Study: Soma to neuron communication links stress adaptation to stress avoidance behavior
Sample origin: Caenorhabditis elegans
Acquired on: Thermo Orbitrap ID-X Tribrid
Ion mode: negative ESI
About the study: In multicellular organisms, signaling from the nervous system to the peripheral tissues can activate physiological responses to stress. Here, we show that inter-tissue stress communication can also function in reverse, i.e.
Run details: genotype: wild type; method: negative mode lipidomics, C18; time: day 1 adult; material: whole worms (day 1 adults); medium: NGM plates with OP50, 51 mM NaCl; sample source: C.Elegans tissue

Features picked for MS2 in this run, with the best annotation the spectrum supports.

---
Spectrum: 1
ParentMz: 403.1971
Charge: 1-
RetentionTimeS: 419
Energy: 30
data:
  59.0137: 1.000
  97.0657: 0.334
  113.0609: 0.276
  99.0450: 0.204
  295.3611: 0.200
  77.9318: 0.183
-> Composition C19H31O9-; not identified further. Estimated probability 0.99.
Peak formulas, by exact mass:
  59.0137 C2H3O2-
  97.0657 C6H9O-
  99.0450 C5H7O2-
  113.0609 C6H9O2-

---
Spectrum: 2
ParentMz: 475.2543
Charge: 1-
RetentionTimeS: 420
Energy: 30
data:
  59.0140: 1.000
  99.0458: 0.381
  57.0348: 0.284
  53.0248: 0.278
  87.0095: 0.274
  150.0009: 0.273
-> Composition C23H39O10-; not identified further. Estimated probability 0.94.
Peak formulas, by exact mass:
  57.0348 C3H5O-
  59.0140 C2H3O2-
  87.0095 C3H3O3-
  99.0458 C5H7O2-

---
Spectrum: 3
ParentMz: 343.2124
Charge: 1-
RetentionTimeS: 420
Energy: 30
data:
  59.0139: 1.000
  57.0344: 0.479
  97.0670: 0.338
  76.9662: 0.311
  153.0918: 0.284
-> Composition C18H31O6-; not identified further. Estimated probability 0.92.
Peak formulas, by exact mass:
  57.0344 C3H5O-
  59.0139 C2H3O2-
  153.0918 C9H13O2-

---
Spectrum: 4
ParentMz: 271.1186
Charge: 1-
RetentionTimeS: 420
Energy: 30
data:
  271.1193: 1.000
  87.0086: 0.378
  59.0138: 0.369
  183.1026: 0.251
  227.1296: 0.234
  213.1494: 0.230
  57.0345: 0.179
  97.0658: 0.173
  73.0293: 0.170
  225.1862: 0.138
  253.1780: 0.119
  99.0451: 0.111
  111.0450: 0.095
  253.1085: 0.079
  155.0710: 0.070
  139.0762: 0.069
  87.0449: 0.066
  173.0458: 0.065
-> Composition C13H19O6-; not identified further. Estimated probability 0.97.
Peak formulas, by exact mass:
  57.0345 C3H5O-
  59.0138 C2H3O2-
  73.0293 C3H5O2-
  87.0086 C3H3O3-
  87.0449 C4H7O2-
  97.0658 C6H9O-
  99.0451 C5H7O2-
  111.0450 C6H7O2-
  139.0762 C8H11O2-
  155.0710 C8H11O3-
  173.0458 C7H9O5- loss of C6H10O
  183.1026 C10H15O3- loss of C3H4O3
  227.1296 C12H19O4- loss of CO2
  253.1085 C13H17O5- loss of H2O
  271.1193 C13H19O6- precursor

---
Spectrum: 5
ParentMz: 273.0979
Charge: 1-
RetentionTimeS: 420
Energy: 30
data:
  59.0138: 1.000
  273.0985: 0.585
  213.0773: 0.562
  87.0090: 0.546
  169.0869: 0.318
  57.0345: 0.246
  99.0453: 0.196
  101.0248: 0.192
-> Composition C12H17O7-; not identified further. Estimated probability 0.99.
Peak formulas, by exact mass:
  57.0345 C3H5O-
  59.0138 C2H3O2-
  87.0090 C3H3O3-
  99.0453 C5H7O2-
  101.0248 C4H5O3-
  169.0869 C9H13O3-
  213.0773 C10H13O5- loss of C2H4O2
  273.0985 C12H17O7- precursor

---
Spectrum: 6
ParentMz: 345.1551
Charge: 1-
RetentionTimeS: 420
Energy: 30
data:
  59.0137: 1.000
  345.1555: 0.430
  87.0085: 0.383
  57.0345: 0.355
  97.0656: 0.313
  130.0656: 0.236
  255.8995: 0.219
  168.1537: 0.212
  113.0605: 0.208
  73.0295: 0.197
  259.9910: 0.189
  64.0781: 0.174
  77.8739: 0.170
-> Composition C16H25O8-; not identified further. Estimated probability 0.97.
Peak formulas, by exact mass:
  57.0345 C3H5O-
  59.0137 C2H3O2-
  73.0295 C3H5O2-
  87.0085 C3H3O3-
  97.0656 C6H9O-
  113.0605 C6H9O2-
  345.1555 C16H25O8- precursor

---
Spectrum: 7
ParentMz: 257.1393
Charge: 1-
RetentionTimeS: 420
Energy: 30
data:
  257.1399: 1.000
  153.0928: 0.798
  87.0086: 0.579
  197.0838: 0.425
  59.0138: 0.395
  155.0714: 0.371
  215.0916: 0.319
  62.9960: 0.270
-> Composition C13H21O5-; not identified further. Estimated probability 1.00.
Peak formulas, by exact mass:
  59.0138 C2H3O2-
  87.0086 C3H3O3-
  153.0928 C9H13O2-
  155.0714 C8H11O3-
  215.0916 C10H15O5- loss of C3H6
  257.1399 C13H21O5- precursor

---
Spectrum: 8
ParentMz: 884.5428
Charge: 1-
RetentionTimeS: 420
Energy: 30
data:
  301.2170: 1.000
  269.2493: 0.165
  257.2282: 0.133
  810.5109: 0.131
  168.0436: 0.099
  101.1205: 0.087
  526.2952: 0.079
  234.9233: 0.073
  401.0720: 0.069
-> Level 3: PC 20:5_20:5 | C48H76NO8P | [M+CH3COO]-. Chain lengths come from the fragments; sn-positions and double-bond positions are open.
Peak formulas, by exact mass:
  168.0436 C4H11NO4P-
  257.2282 C19H29-
  269.2493 C17H33O2-
  301.2170 C20H29O2-
  526.2952 C27H45NO7P-

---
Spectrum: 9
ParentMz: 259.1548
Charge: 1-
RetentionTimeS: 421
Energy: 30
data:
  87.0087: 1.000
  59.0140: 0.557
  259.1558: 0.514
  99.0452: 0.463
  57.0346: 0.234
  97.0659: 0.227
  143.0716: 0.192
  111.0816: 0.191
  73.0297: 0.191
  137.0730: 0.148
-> Composition C13H23O5-; not identified further. Estimated probability 1.00.
Peak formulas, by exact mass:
  57.0346 C3H5O-
  59.0140 C2H3O2-
  73.0297 C3H5O2-
  87.0087 C3H3O3-
  97.0659 C6H9O-
  99.0452 C5H7O2-
  111.0816 C7H11O-
  143.0716 C7H11O3-
  259.1558 C13H23O5- precursor

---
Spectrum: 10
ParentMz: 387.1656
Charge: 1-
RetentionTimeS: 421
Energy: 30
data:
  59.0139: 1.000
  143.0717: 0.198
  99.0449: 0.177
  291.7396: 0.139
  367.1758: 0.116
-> Composition C18H27O9-; not identified further. Estimated probability 0.98.
Peak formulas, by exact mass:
  59.0139 C2H3O2-
  99.0449 C5H7O2-
  143.0717 C7H11O3-

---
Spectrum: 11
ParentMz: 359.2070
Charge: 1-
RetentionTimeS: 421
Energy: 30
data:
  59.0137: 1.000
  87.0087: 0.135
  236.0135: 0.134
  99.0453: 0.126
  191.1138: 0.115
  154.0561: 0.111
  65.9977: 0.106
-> Composition C18H31O7-; not identified further. Estimated probability 0.96.
Peak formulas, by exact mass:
  59.0137 C2H3O2-
  87.0087 C3H3O3-
  99.0453 C5H7O2-

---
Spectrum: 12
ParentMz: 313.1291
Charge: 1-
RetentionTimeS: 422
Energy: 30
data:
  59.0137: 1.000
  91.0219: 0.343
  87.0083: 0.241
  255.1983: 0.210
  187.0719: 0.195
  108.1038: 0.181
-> Composition C15H21O7-; not identified further. This ion alone may not settle the call. Estimated probability 0.96.
Peak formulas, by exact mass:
  59.0137 C2H3O2-
  87.0083 C3H3O3-

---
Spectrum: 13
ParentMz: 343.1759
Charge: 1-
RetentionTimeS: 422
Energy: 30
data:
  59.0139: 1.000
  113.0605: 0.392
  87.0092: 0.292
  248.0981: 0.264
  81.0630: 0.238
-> Composition C17H27O7-; not identified further. Estimated probability 0.95.
Peak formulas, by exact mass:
  59.0139 C2H3O2-
  87.0092 C3H3O3-
  113.0605 C6H9O2-

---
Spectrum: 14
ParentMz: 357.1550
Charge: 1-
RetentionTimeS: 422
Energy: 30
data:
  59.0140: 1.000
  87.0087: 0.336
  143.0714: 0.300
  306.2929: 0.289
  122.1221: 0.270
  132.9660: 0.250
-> Composition C17H25O8-; not identified further. Estimated probability 0.96.
Peak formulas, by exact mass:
  59.0140 C2H3O2-
  87.0087 C3H3O3-
  143.0714 C7H11O3-

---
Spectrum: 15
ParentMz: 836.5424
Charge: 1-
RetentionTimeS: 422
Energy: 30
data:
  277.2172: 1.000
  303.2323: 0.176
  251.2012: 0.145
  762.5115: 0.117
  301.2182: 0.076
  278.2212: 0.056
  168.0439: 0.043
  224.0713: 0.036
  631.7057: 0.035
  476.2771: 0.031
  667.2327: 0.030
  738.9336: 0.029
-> Lipid: PC 18:3_18:3 (C44H76NO8P, [M+CH3COO]-).
Peak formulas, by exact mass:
  168.0439 C4H11NO4P-
  251.2012 C16H27O2-
  277.2172 C18H29O2-
  303.2323 C20H31O2-

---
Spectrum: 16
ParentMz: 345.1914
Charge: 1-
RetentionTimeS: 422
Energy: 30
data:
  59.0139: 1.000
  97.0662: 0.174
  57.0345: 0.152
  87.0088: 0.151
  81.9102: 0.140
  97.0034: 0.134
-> Composition C17H29O7-; not identified further. Estimated probability 0.98.
Peak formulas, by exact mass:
  57.0345 C3H5O-
  59.0139 C2H3O2-
  87.0088 C3H3O3-
  97.0662 C6H9O-

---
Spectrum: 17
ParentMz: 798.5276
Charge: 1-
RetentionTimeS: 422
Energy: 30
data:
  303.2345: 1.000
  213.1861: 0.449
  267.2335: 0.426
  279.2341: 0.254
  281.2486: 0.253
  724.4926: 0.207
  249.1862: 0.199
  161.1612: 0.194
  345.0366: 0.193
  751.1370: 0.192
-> Fragments are those of a phosphatidylcholine. Mass fits PC 33:4, C41H74NO8P, as [M+CH3COO]-.
Peak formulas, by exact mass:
  213.1861 C13H25O2-
  249.1862 C16H25O2-
  267.2335 C17H31O2-
  281.2486 C18H33O2-
  724.4926 C40H71NO8P- loss of C3H6O2

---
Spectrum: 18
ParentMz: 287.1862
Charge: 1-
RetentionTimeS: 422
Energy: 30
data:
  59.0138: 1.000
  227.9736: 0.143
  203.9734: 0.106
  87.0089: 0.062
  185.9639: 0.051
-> Composition C15H27O5-; not identified further. This ion alone may not settle the call. Estimated probability 0.94.
Peak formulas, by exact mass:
  59.0138 C2H3O2-
  87.0089 C3H3O3-

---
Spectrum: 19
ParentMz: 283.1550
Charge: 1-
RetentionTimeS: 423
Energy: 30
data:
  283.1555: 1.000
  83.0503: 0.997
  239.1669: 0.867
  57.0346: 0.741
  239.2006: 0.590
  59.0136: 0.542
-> Composition C15H23O5-; not identified further. Estimated probability 1.00.
Peak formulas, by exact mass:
  57.0346 C3H5O-
  59.0136 C2H3O2-
  83.0503 C5H7O-
  283.1555 C15H23O5- precursor

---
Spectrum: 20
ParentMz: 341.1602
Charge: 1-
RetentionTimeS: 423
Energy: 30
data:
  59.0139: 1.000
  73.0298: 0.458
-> Composition C17H25O7-; not identified further. Estimated probability 0.96.
Peak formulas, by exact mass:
  59.0139 C2H3O2-
  73.0298 C3H5O2-

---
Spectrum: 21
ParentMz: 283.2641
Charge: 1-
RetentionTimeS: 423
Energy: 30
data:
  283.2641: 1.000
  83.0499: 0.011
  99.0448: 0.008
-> Composition C18H35O2-; not identified further. Likely class: Fatty Acyls. Possibly formed in the source. Estimated probability 1.00.
Peak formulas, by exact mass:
  83.0499 C5H7O-
  99.0448 C5H7O2-
  283.2641 C18H35O2- precursor

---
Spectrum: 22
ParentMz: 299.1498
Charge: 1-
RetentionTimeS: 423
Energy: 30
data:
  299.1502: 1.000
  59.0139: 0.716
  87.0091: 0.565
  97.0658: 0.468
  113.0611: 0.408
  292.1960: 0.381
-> Composition C15H23O6-; not identified further. Estimated probability 0.96.
Peak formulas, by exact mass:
  59.0139 C2H3O2-
  87.0091 C3H3O3-
  97.0658 C6H9O-
  113.0611 C6H9O2-
  299.1502 C15H23O6- precursor

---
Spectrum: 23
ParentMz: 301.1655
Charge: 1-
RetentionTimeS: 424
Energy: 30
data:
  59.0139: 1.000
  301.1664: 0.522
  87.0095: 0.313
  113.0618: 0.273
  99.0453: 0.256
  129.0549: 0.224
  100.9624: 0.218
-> Composition C15H25O6-; not identified further. Estimated probability 1.00.
Peak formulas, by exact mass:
  59.0139 C2H3O2-
  87.0095 C3H3O3-
  99.0453 C5H7O2-
  129.0549 C6H9O3-
  301.1664 C15H25O6- precursor

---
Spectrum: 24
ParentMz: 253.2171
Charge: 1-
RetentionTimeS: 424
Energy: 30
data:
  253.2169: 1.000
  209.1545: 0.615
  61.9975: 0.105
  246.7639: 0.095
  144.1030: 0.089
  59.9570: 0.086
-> Composition C16H29O2-; not identified further. Estimated probability 0.94.
Peak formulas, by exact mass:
  209.1545 C13H21O2- loss of C3H8
  253.2169 C16H29O2- precursor

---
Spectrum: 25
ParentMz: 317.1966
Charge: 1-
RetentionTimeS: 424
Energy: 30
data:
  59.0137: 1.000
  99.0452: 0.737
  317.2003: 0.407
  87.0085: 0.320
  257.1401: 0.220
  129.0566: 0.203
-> Composition C16H29O6-; not identified further. Estimated probability 0.99.
Peak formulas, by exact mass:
  59.0137 C2H3O2-
  87.0085 C3H3O3-
  99.0452 C5H7O2-
  129.0566 C6H9O3-
  257.1401 C13H21O5- loss of C3H8O
  317.2003 C16H29O6- precursor

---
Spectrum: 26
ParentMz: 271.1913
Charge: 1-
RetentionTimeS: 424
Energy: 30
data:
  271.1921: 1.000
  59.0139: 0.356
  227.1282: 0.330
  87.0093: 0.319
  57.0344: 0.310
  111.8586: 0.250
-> Composition C15H27O4-; not identified further. Estimated probability 0.95.
Peak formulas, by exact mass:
  57.0344 C3H5O-
  59.0139 C2H3O2-
  87.0093 C3H3O3-
  227.1282 C12H19O4- loss of C3H8
  271.1921 C15H27O4- precursor

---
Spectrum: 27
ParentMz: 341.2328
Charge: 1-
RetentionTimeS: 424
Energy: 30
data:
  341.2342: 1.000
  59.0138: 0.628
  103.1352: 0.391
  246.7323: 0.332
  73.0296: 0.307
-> Composition C19H33O5-; not identified further. Possibly formed in the source. Estimated probability 0.90.
Peak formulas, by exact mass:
  59.0138 C2H3O2-
  73.0296 C3H5O2-
  341.2342 C19H33O5- precursor

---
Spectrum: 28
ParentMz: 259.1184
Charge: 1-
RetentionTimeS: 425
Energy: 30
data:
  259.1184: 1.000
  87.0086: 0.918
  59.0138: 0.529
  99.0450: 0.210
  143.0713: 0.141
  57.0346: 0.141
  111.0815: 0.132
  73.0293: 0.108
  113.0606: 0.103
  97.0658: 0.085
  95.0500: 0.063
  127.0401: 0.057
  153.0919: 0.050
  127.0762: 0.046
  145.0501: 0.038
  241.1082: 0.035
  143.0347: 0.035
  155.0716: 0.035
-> Composition C12H19O6-; not identified further. Estimated probability 1.00.
Peak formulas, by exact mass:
  57.0346 C3H5O-
  59.0138 C2H3O2-
  73.0293 C3H5O2-
  87.0086 C3H3O3-
  95.0500 C6H7O-
  97.0658 C6H9O-
  99.0450 C5H7O2-
  111.0815 C7H11O-
  113.0606 C6H9O2-
  127.0401 C6H7O3-
  127.0762 C7H11O2-
  143.0713 C7H11O3-
  145.0501 C6H9O4-
  153.0919 C9H13O2-
  259.1184 C12H19O6- precursor

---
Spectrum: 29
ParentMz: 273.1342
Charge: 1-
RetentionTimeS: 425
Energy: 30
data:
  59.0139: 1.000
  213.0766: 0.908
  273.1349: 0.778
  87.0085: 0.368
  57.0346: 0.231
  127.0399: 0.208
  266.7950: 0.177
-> Composition C13H21O6-; not identified further. Estimated probability 1.00.
Peak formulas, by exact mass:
  57.0346 C3H5O-
  59.0139 C2H3O2-
  87.0085 C3H3O3-
  127.0399 C6H7O3-
  213.0766 C10H13O5- loss of C3H8O
  273.1349 C13H21O6- precursor
